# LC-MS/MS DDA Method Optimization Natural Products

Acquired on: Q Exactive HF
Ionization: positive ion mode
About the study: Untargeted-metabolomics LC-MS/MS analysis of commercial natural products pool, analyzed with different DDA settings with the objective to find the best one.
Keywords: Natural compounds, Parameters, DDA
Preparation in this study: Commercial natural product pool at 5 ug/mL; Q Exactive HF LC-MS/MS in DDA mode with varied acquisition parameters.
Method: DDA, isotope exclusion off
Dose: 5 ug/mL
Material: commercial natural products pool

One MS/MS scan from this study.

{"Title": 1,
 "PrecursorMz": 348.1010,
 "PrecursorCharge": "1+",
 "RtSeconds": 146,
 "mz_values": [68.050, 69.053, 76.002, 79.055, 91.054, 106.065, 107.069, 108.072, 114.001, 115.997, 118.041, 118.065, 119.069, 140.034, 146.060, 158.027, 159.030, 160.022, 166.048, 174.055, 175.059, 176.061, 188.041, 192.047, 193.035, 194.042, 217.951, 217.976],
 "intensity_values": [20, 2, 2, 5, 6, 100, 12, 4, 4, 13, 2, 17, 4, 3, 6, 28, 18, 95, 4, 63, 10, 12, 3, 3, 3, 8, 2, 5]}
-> C16H18N3O4S+; most likely C16H17N3O4S as [M+H]+. No structure assigned. Likely class: Lactams. Estimated probability 0.99.
Peak formulas, by exact mass: 68.050 = C4H6N+; 79.055 = C6H7+; 91.054 = C7H7+; 106.065 = C7H8N+; 114.001 = C4H4NOS+; 118.065 = C8H8N+; 146.060 = C9H8NO+; 158.027 = C6H8NO2S+; 160.022 = C9H6NS+; 174.055 = C10H8NO2+
